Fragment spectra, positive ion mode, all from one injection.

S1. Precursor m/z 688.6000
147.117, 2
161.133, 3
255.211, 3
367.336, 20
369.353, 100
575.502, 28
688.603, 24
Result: The ion is C47H78NO2+. Estimated probability 1.00. It comes off at 10.5 min.
Peak assignments: 367.336 C27H43+; 369.353 C27H45+; 575.502 C40H65NO+•; 688.603 C47H78NO2+ (precursor)

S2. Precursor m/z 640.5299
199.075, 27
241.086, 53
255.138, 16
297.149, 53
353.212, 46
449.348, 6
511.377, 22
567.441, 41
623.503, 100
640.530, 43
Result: Likely formula C41H66O4 ([M+NH4]+, ion C41H70NO4+). Estimated probability 0.96. It comes off at 9.7 min.
Peak assignments: 199.075 C13H11O2+; 241.086 C15H13O3+; 255.138 C17H19O2+; 297.149 C19H21O3+; 511.377 C33H51O4+ (loss of C8H19N); 567.441 C37H59O4+ (loss of C4H11N); 623.503 C41H67O4+ (loss of NH3); 640.530 C41H70NO4+ (precursor)

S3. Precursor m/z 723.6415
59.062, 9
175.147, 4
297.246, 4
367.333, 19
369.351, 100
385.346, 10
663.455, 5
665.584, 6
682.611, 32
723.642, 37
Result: The ion is C47H83N2O3+. This ion alone may not settle the call. Estimated probability 0.91. It comes off at 9.9 min.
Peak assignments: 367.333 C22H43N2O2+; 369.351 C27H45+; 385.346 C27H45O+; 665.584 C45H77O3+ (loss of C2H6N2); 682.611 C45H80NO3+ (loss of C2H3N); 723.642 C47H83N2O3+ (precursor)

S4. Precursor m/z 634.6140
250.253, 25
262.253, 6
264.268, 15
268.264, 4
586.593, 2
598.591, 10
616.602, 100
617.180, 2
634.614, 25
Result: Likely formula C41H79NO3 ([M+H]+, ion C41H80NO3+). Estimated probability 0.97. It comes off at 8.3 min.
Peak assignments: 250.253 C17H32N+; 262.253 C18H32N+; 264.268 C18H34N+; 598.591 C41H76NO+ (loss of 2 H2O); 616.602 C41H78NO2+ (loss of H2O); 634.614 C41H80NO3+ (precursor)

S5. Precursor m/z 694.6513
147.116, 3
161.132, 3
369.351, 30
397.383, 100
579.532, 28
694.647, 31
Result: The ion is C47H84NO2+. Estimated probability 1.00. It comes off at 11.0 min.
Peak assignments: 369.351 C27H45+; 397.383 C29H49+; 694.647 C47H84NO2+ (precursor)

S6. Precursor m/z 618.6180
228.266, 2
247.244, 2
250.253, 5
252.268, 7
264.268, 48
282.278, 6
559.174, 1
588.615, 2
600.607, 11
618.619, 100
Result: Cer 18:1;O2/23:0, C41H81NO3, [M+H-H2O]+; ceramide by its class-specific fragments. Double-bond positions are not determined. It comes off at 8.8 min.
Peak assignments: 250.253 C17H32N+; 252.268 C17H34N+; 264.268 C18H34N+; 282.278 C18H36NO+; 600.607 C41H78NO+ (loss of H2O); 618.619 C41H80NO2+ (precursor)

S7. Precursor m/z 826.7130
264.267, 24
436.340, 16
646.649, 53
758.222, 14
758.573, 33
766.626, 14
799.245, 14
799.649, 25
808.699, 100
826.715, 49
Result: Lipid HexCer 43:1;O2 (C49H95NO8, [M+H]+); chains and positions are not fixed. Estimated probability 0.90. It comes off at 8.7 min.
Peak assignments: 264.267 C18H34N+; 646.649 C43H84NO2+ (loss of C6H12O6); 808.699 C49H94NO7+ (loss of H2O); 826.715 C49H96NO8+ (precursor)

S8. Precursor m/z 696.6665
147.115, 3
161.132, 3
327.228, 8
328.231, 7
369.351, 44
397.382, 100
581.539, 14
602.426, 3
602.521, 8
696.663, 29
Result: SE 29:1/18:1, CCCCCCCCC=CCCCCCCCC(=O)OC1CCC2(C)C(=CCC3C2CCC2(C)C(C(C)CCC(CC)C(C)C)CCC32)C1 or a close isomer (C47H82O2, [M+NH4]+). Estimated probability 0.96. It comes off at 11.3 min.
Structure candidates for C47H82O2 [M+NH4]+, most likely first: 28% SE 29:1/18:1, CCCCCCCCC=CCCCCCCCC(=O)OC1CCC2(C)C(=CCC3C2CCC2(C)C(C(C)CCC(CC)C(C)C)CCC32)C1; 72% not listed
Peak assignments: 369.351 C27H45+; 397.382 C29H49+; 696.663 C47H86NO2+ (precursor)

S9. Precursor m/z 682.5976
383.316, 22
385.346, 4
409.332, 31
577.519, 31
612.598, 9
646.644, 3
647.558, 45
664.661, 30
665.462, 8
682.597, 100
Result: The ion is C41H80NO6+. Estimated probability 0.98. It comes off at 8.9 min.
Peak assignments: 383.316 C23H43O4+; 409.332 C25H45O4+; 577.519 C37H69O4+ (loss of C4H11NO2); 612.598 C38H78NO4+ (loss of C3H2O2); 647.558 C41H75O5+ (loss of H2O + NH3); 682.597 C41H80NO6+ (precursor)

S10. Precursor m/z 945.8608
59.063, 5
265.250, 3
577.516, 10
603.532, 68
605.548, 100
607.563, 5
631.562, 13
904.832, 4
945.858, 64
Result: The ion is C59H113N2O6+. This ion alone may not settle the call. Estimated probability 0.96. It comes off at 10.9 min.
Peak assignments: 607.563 C39H75O4+; 631.562 C36H75N2O6+; 945.858 C59H113N2O6+ (precursor)

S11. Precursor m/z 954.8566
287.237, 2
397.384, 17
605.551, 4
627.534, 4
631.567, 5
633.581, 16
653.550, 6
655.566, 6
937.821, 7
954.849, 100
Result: Ion formula probably C61H112NO6+. It comes off at 10.9 min.
Peak assignments: 287.237 C20H31O+; 397.384 C29H49+; 605.551 C39H73O4+; 627.534 C41H71O4+; 631.567 C41H75O4+; 633.581 C41H77O4+; 653.550 C43H73O4+; 655.566 C43H75O4+; 937.821 C61H109O6+ (loss of NH3); 954.849 C61H112NO6+ (precursor)

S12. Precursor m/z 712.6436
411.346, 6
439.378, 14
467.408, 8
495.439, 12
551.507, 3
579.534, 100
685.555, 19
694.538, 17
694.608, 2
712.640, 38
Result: Ion formula probably C43H86NO6+. It comes off at 9.5 min.
Peak assignments: 411.346 C25H47O4+; 439.378 C27H51O4+; 467.408 C29H55O4+; 495.439 C31H59O4+; 579.534 C37H71O4+ (loss of C6H15NO2); 712.640 C43H86NO6+ (precursor)

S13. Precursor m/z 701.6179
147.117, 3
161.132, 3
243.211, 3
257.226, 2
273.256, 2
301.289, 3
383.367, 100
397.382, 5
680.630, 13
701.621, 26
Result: Likely formula C49H80O2 ([M+H]+, ion C49H81O2+). Estimated probability 0.92. It comes off at 10.9 min.
Structure candidates for C49H80O2 [M+H]+, most likely first: 49% CCCCCC=CC=CC=CC=CCCCCCCCC(=O)OC1CCC2(C)C(=CCC3C2CCC2(C)C(C(C)CCC(C)C(C)C)CCC32)C1; 51% not listed
Peak assignments: 383.367 C28H47+; 397.382 C29H49+; 701.621 C49H81O2+ (precursor)

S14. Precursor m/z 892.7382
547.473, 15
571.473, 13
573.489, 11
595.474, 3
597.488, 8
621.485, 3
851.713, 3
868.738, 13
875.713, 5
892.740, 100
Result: The ion is C57H98NO6+. Estimated probability 0.99. It comes off at 9.9 min.
Peak assignments: 547.473 C35H63O4+; 571.473 C37H63O4+; 573.489 C37H65O4+; 595.474 C39H63O4+; 597.488 C39H65O4+; 621.485 C41H65O4+; 851.713 C55H95O6+ (loss of C2H3N); 875.713 C57H95O6+ (loss of NH3); 892.740 C57H98NO6+ (precursor)

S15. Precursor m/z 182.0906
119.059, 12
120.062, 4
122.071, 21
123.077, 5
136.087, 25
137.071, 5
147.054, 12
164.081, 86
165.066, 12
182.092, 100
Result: Likely formula C8H11N3O2 ([M+H]+, ion C8H12N3O2+). Estimated probability 0.90. It comes off at 17.8 min.
Peak assignments: 122.071 C6H8N3+ (loss of C2H4O2); 136.087 C7H10N3+ (loss of CH2O2); 137.071 C7H9N2O+ (loss of CH3NO); 147.054 C8H7N2O+ (loss of H2O + NH3); 164.081 C8H10N3O+ (loss of H2O); 165.066 C8H9N2O2+ (loss of NH3); 182.092 C8H12N3O2+ (precursor)

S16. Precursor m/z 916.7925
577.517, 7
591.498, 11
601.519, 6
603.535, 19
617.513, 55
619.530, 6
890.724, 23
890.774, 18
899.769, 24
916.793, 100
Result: Likely formula C57H102O7 ([M+NH4]+, ion C57H106NO7+). Estimated probability 0.93. It comes off at 9.6 min.
Peak assignments: 577.517 C37H69O4+; 591.498 C37H67O5+; 601.519 C39H69O4+; 603.535 C39H71O4+; 617.513 C39H69O5+; 619.530 C39H71O5+; 899.769 C57H103O7+ (loss of NH3); 916.793 C57H106NO7+ (precursor)

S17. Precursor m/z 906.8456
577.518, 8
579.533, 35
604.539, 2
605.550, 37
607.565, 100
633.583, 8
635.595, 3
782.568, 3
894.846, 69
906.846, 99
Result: The ion is C57H112NO6+. Estimated probability 1.00. It comes off at 11.2 min.
Peak assignments: 577.518 C37H69O4+; 579.533 C37H71O4+; 605.550 C39H73O4+; 607.565 C39H75O4+; 633.583 C41H77O4+; 906.846 C57H112NO6+ (precursor)

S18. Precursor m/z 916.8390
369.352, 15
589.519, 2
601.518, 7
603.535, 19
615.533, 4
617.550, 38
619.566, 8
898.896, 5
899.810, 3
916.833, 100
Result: [M+NH4]+ of C58H106O6. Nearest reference: TG 55:3; the fit is partial. Sum composition; the individual chains are not resolved. It comes off at 10.8 min.
Peak assignments: 589.519 C38H69O4+; 601.518 C39H69O4+; 603.535 C39H71O4+; 615.533 C40H71O4+; 617.550 C40H73O4+; 619.566 C40H75O4+; 899.810 C58H107O6+ (loss of NH3); 916.833 C58H110NO6+ (precursor)

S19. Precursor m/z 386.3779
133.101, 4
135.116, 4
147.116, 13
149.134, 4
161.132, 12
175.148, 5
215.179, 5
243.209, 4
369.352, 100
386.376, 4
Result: The ion is C27H48N+. Estimated probability 1.00. It comes off at 10.6 min.
Peak assignments: 135.116 C10H15+; 147.116 C11H15+; 161.132 C12H17+; 175.148 C13H19+; 215.179 C16H23+ (loss of C11H25N); 369.352 C27H45+ (loss of NH3); 386.376 C27H48N+ (precursor)

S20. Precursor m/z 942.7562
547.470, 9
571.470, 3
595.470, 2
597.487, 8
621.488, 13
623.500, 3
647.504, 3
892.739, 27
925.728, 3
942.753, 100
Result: The ion is C61H100NO6+. Estimated probability 0.96. It comes off at 9.9 min.
Peak assignments: 547.470 C35H63O4+; 571.470 C37H63O4+; 595.470 C39H63O4+; 597.487 C39H65O4+; 621.488 C41H65O4+; 623.500 C41H67O4+; 647.504 C43H67O4+; 892.739 C57H98NO6+ (loss of C4H2); 925.728 C61H97O6+ (loss of NH3); 942.753 C61H100NO6+ (precursor)

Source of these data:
Species: Mus musculus
Preparation in this study: Plasma from 10-month-old offspring analysed by untargeted QTOF LC-MS; pooled plasma, experiment pool and lipid standard runs included.
Treatment: maternal Mediterranean diet plus BPA
Time: 10 months
Material: plasma
Title: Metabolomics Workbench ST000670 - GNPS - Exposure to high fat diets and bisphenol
